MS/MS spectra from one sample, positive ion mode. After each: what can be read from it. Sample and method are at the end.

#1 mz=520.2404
STRONG (> 25 %): m/z 132.0656 [C5H10NO3+], 242.1137 [C10H16N3O4+], 318.1451 [C16H20N3O4+], 361.1873, 373.1719 [C15H25N4O7+], 389.1823 [C19H25N4O5+]
WEAK (≤ 25 %): m/z 120.0808 [C8H10N+], 129.1023, 171.0766 [C7H11N2O3+], 203.1027 [C8H15N2O4+], 233.1287 [C13H17N2O2+], 261.1237 [C14H17N2O3+], 362.1911, 520.2407 [C24H34N5O8+ precursor]
Result: Ion C24H34N5O8+, likely [M+H]+ of C24H33N5O8; structure open. Likely class: Carboxylic acids and derivatives. Confidence 1.00. Elutes at 1.7 min.
Chance of each structure for C24H33N5O8 [M+H]+: CC(NC(=O)CNC(=O)C1CC(O)CN1C(=O)C(N)Cc1ccccc1)C(=O)N1CC(O)CC1C(=O)O (in silico), p=0.16; something else, p=0.84

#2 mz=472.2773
STRONG (> 25 %): m/z 167.0817 [C8H11N2O2+], 185.0922 [C8H13N2O3+], 213.1599 [C11H21N2O2+], 280.1658 [C14H22N3O3+], 298.1764 [C14H24N3O4+], 369.2500 [C18H33N4O4+], 397.2449 [C19H33N4O5+], 472.2772 [C21H38N5O7+ precursor]
WEAK (≤ 25 %): m/z 129.1023, 157.0974 [C7H13N2O2+], 175.1079 [C7H15N2O3+], 185.1649 [C10H21N2O+], 201.1235 [C9H17N2O3+], 300.1919 [C14H26N3O4+]
Result: Ion C21H38N5O7+, likely [M+H]+ of C21H37N5O7; structure open. Confidence 0.97. Elutes at 1.7 min.

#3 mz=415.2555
STRONG (> 25 %): m/z 169.1336 [C9H17N2O+], 171.1129 [C8H15N2O2+], 197.1285 [C10H17N2O2+], 199.1077 [C9H15N2O3+], 217.1548 [C10H21N2O3+], 298.1763 [C14H24N3O4+], 314.2075 [C15H28N3O4+], 415.2553 [C19H35N4O6+ precursor]
WEAK (≤ 25 %): m/z 127.0866 [C6H11N2O+], 155.0816 [C7H11N2O2+], 280.1657 [C14H22N3O3+], 299.1798, 316.1868 [C14H26N3O5+], 397.2448 [C19H33N4O5+]
Result: Ion C19H35N4O6+, likely [M+H]+ of C19H34N4O6; structure open. Likely class: Polypeptides. Confidence 1.00. Elutes at 1.8 min.
Chance of each structure for C19H34N4O6 [M+H]+: CC(C)C(NC(=O)C(NC(=O)C1CCCN1C(=O)C(N)C(C)O)C(C)C)C(=O)O (in silico), p=0.18; something else, p=0.82

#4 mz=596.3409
STRONG (> 25 %): m/z 101.0710 [C4H9N2O+], 203.1392 [C9H19N2O3+], 211.1442 [C11H19N2O2+], 297.1559 [C13H21N4O4+], 300.1920 [C14H26N3O4+], 410.2401 [C19H32N5O5+]
WEAK (≤ 25 %): m/z 141.1023 [C7H13N2O+], 169.0972 [C8H13N2O2+], 183.1493 [C10H19N2O+], 208.1082 [C10H14N3O2+], 226.1188 [C10H16N3O3+], 279.1453 [C13H19N4O3+], 507.2927 [C24H39N6O6+], 596.3408 [C27H46N7O8+ precursor]
Result: Ion C27H46N7O8+, likely [M+H]+ of C27H45N7O8; structure open. Likely class: Polypeptides. Confidence 0.99. Elutes at 1.9 min.

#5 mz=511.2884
STRONG (> 25 %): m/z 127.0867 [C6H11N2O+], 155.0817 [C7H11N2O2+], 187.1079 [C8H15N2O3+], 244.1294 [C10H18N3O4+], 325.1873 [C15H25N4O4+], 511.2885 [C23H39N6O7+ precursor]
WEAK (≤ 25 %): m/z 129.1025, 183.1493 [C10H19N2O+], 212.1031 [C9H14N3O3+], 226.1190 [C10H16N3O3+], 229.1550 [C11H21N2O3+], 268.1660 [C13H22N3O3+], 297.1925 [C14H25N4O3+], 396.2246 [C18H30N5O5+]
Result: Ion C23H39N6O7+, likely [M+H]+ of C23H38N6O7; structure open. Likely class: Polypeptides. Confidence 0.98. Elutes at 1.9 min.

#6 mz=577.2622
STRONG (> 25 %): m/z 120.0808 [C8H10N+], 171.0766 [C7H11N2O3+], 188.1031 [C7H14N3O3+], 279.1341 [C14H19N2O4+], 318.1451 [C16H20N3O4+], 418.2089, 449.2033 [C21H29N4O7+]
WEAK (≤ 25 %): m/z 110.0714 [C5H8N3+], 132.0656 [C5H10NO3+], 290.1500 [C15H20N3O3+], 299.1351, 319.1483, 375.1666, 446.2039 [C21H28N5O6+]
Result: Ion C26H37N6O9+, likely [M+H]+ of C26H36N6O9; structure open. Confidence 0.97. Elutes at 1.9 min.

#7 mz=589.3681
STRONG (> 25 %): m/z 476.2832 [C19H38N7O7+], 589.3676 [C25H49N8O8+ precursor]
WEAK (≤ 25 %): m/z 129.1023, 155.0817 [C7H11N2O2+], 173.1286 [C8H17N2O2+], 187.1079 [C8H15N2O3+], 201.1236 [C9H17N2O3+], 216.1343 [C9H18N3O3+], 241.1298 [C10H17N4O3+], 271.1765 [C12H23N4O3+], 302.1711 [C13H24N3O5+], 372.2246 [C16H30N5O5+], 458.2721 [C19H36N7O6+], 477.2866
Result: Ion C25H49N8O8+, likely [M+H]+ of C25H48N8O8; structure open. Confidence 0.96. Elutes at 1.9 min.

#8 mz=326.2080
STRONG (> 25 %): m/z 183.1494 [C10H19N2O+], 211.1443 [C11H19N2O2+], 229.1549 [C11H21N2O3+]
WEAK (≤ 25 %): m/z 116.0707 [C5H10NO2+], 120.0810, 129.1024, 136.0759, 147.0588, 184.1528, 210.1322, 212.1479, 213.1237, 230.1584, 326.2077 [C16H28N3O4+ precursor]
Result: Ion C16H28N3O4+, likely [M+H]+ of C16H27N3O4; structure open. Confidence 0.98. Elutes at 1.9 min.
Chance of each structure for C16H27N3O4 [M+H]+: Pro-Ile-Pro, CCC(C)C(NC(=O)C1CCCN1)C(=O)N1CCCC1C(=O)O, p=0.47; Pro-Leu-Pro, CC(C)CC(NC(=O)C1CCCN1)C(=O)N1CCCC1C(=O)O, p=0.14; something else, p=0.39

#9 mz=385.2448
STRONG (> 25 %): m/z 169.1336 [C9H17N2O+], 171.1129 [C8H15N2O2+], 183.1494 [C10H19N2O+], 197.1286 [C10H17N2O2+], 211.1443 [C11H19N2O2+], 272.1606 [C12H22N3O4+], 385.2436 [C18H33N4O5+ precursor]
WEAK (≤ 25 %): m/z 116.0707 [C5H10NO2+], 129.1022, 143.1180 [C7H15N2O+], 175.1079 [C7H15N2O3+], 215.1393 [C10H19N2O3+], 273.1640, 310.2127 [C16H28N3O3+]
Result: Ion C18H33N4O5+, likely [M+H]+ of C18H32N4O5; structure open. Confidence 1.00. Elutes at 1.9 min.

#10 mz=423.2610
STRONG (> 25 %): m/z 213.1236 [C10H17N2O3+]
WEAK (≤ 25 %): m/z 116.0708 [C5H10NO2+], 120.0809, 129.1023, 136.0758 [C8H10NO+], 182.0814, 183.1494 [C10H19N2O+], 211.1442 [C11H19N2O2+], 214.1271, 215.1393 [C10H19N2O3+], 219.1131 [C12H15N2O2+], 243.1341 [C11H19N2O4+], 249.1601, 293.1133 [C14H17N2O5+]
Result: Ion C21H35N4O5+, likely [M+H]+ of C21H34N4O5; structure open. Likely class: Polypeptides. Confidence 1.00. Elutes at 1.9 min.
Chance of each structure for C21H34N4O5 [M+H]+: CCC(C)C(NC(=O)C1CCCN1)C(=O)N1CCCC1C(=O)N1CCCC1C(=O)O (in silico), p=0.07; CC(C)CC(NC(=O)C1CCCN1)C(=O)N1CCCC1C(=O)N1CCCC1C(=O)O (in silico), p=0.04; something else, p=0.89

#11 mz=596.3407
STRONG (> 25 %): m/z 101.0711 [C4H9N2O+], 203.1392 [C9H19N2O3+], 211.1443 [C11H19N2O2+], 226.1188 [C10H16N3O3+], 297.1560 [C13H21N4O4+], 300.1920 [C14H26N3O4+], 410.2402 [C19H32N5O5+]
WEAK (≤ 25 %): m/z 129.1023, 141.1024 [C7H13N2O+], 169.0973 [C8H13N2O2+], 183.1494 [C10H19N2O+], 279.1453 [C13H19N4O3+], 507.2927 [C24H39N6O6+], 596.3425 [C27H46N7O8+ precursor]
Result: Ion C27H46N7O8+, likely [M+H]+ of C27H45N7O8; structure open. Likely class: Polypeptides. Confidence 0.99. Elutes at 1.9 min.

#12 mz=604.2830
STRONG (> 25 %): m/z 215.1030 [C9H15N2O4+], 217.0821 [C8H13N2O5+], 243.1342 [C11H19N2O4+], 245.0771 [C9H13N2O6+], 316.1506 [C13H22N3O6+], 344.1458 [C14H22N3O7+], 374.1198 [C14H20N3O9+]
WEAK (≤ 25 %): m/z 102.0550 [C4H8NO2+], 132.1021 [C6H14NO2+], 261.1448 [C11H21N2O5+], 356.1094 [C14H18N3O8+], 427.1826, 473.1887 [C19H29N4O10+], 505.2151 [C20H33N4O11+]
Result: Ion C25H42N5O12+, likely [M+H]+ of C25H41N5O12; structure open. Likely class: Carboxylic acids and derivatives. Confidence 1.00. Elutes at 2.0 min.

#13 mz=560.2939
STRONG (> 25 %): m/z 217.1186 [C9H17N2O4+], 231.0979 [C9H15N2O5+]
WEAK (≤ 25 %): m/z 110.0715, 129.1023, 156.0770 [C6H10N3O2+], 159.1131 [C7H15N2O2+], 173.1287, 187.1078 [C8H15N2O3+], 199.1079 [C9H15N2O3+], 201.1233, 203.1028 [C8H15N2O4+], 218.1223, 330.2025 [C15H28N3O5+], 344.1813
Result: Ion C24H42N5O10+, likely [M+H]+ of C24H41N5O10; structure open. Likely class: Polypeptides. Confidence 0.97. Elutes at 2.0 min.

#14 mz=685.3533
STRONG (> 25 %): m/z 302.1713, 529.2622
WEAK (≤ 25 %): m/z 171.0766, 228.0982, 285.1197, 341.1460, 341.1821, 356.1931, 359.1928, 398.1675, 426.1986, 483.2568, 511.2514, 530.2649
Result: No confident match or formula. Elutes at 2.0 min.

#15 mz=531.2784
STRONG (> 25 %): m/z 129.1023, 283.1037, 301.1145 [C11H17N4O6+], 355.1615 [C15H23N4O6+], 372.1880 [C15H26N5O6+]
WEAK (≤ 25 %): m/z 101.0711 [C4H9N2O+], 110.0714 [C5H8N3+], 136.0758 [C8H10NO+], 173.0559 [C6H9N2O4+], 190.0826 [C6H12N3O4+], 217.1186 [C9H17N2O4+], 229.1549 [C11H21N2O3+], 337.1504, 400.1832 [C16H26N5O7+]
Result: Ion C22H39N6O9+, likely [M+H]+ of C22H38N6O9; structure open. Confidence 0.90. Elutes at 2.0 min.

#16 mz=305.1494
STRONG (> 25 %): m/z 112.0757 [C6H10NO+], 305.1490 [C16H21N2O4+ precursor]
WEAK (≤ 25 %): m/z 113.0790, 146.0965, 162.0914, 208.0969 [C11H14NO3+], 259.1443 [C15H19N2O2+], 262.1552, 287.1391
Result: Ion C16H21N2O4+, likely [M+H]+ of C16H20N2O4; structure open. Likely class: Carboxylic acids and derivatives. Confidence 0.97. Elutes at 2.1 min.
Chance of each structure for C16H20N2O4 [M+H]+: CC(=O)N1CCCC1C(=O)NC(Cc1ccccc1)C(=O)O, p=0.23; CC(=O)NC(Cc1ccccc1)C(=O)N1CCCC1C(=O)O, p=0.04; something else, p=0.73

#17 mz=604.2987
STRONG (> 25 %): m/z 197.1286 [C10H17N2O2+], 245.1134 [C10H17N2O5+]
WEAK (≤ 25 %): m/z 136.0758 [C8H10NO+], 148.0605, 169.1337 [C9H17N2O+], 233.1287 [C13H17N2O2+], 246.1170, 261.1236 [C14H17N2O3+], 342.1818, 360.1921 [C19H26N3O4+], 408.1769 [C19H26N3O7+], 409.1807, 505.2300 [C24H33N4O8+], 604.3004 [C29H42N5O9+ precursor]
Result: Ion C29H42N5O9+, likely [M+H]+ of C29H41N5O9; structure open. Likely class: Polypeptides. Confidence 1.00. Elutes at 2.1 min.
Chance of each structure for C29H41N5O9 [M+H]+: CC(C)C(N)C(=O)N1CCCC1C(=O)NC(Cc1ccc(O)cc1)C(=O)N1CCCC1C(=O)NC(CCC(=O)O)C(=O)O (in silico), p=0.22; something else, p=0.78

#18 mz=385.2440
STRONG (> 25 %): m/z 127.0867 [C6H11N2O+], 155.0816 [C7H11N2O2+]
WEAK (≤ 25 %): m/z 116.0707, 129.1023, 156.0851, 175.1190 [C6H15N4O2+], 183.1494 [C10H19N2O+], 197.0922 [C9H13N2O3+], 211.1442 [C11H19N2O2+], 231.1705 [C11H23N2O3+], 240.1708 [C12H22N3O2+], 254.1501 [C12H20N3O3+], 268.1658 [C13H22N3O3+], 282.1815
Result: Ion C18H33N4O5+, likely [M+H]+ of C18H32N4O5; structure open. Confidence 1.00. Elutes at 2.1 min.

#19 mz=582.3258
STRONG (> 25 %): m/z 127.0867 [C6H11N2O+], 155.0816 [C7H11N2O2+], 169.1336 [C9H17N2O+], 197.1287 [C10H17N2O2+], 226.1553 [C11H20N3O2+], 254.1502 [C12H20N3O3+], 272.1607 [C12H22N3O4+], 329.1822 [C14H25N4O5+], 507.2927 [C24H39N6O6+], 582.3260 [C26H44N7O8+ precursor]
WEAK (≤ 25 %): m/z 129.1024, 236.1395 [C12H18N3O2+], 311.1716 [C14H23N4O4+], 479.2980 [C23H39N6O5+]
Result: Ion C26H44N7O8+, likely [M+H]+ of C26H43N7O8; structure open. Confidence 0.92. Elutes at 2.1 min.

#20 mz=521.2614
STRONG (> 25 %): m/z 136.0758 [C8H10NO+], 183.1494 [C10H19N2O+], 211.1443 [C11H19N2O2+], 233.1287 [C13H17N2O2+], 261.1237 [C14H17N2O3+], 261.1444 [C11H21N2O5+], 358.1976 [C16H28N3O6+], 521.2612 [C25H37N4O8+ precursor]
WEAK (≤ 25 %): m/z 110.0714 [C5H8N3+], 129.1023, 148.0606 [C5H10NO4+], 234.1321, 359.2011, 374.2078 [C20H28N3O4+]
Result: Ion C25H37N4O8+, likely [M+H]+ of C25H36N4O8; structure open. Likely class: Polypeptides. Confidence 1.00. Elutes at 2.1 min.

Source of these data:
Organism: Rhodococcus sp. OK270
Acquired on: Q Exactive
Run details: extract: methanol-water (1:1); strain: Rhodococcus sp. OK270; method: C18 reverse phase, positive mode, Q Exactive; material: culture supernatant; medium: R2A
Title: Populus trees 153 microbial isolates
Keywords: Populus tree, Plant-microbiome
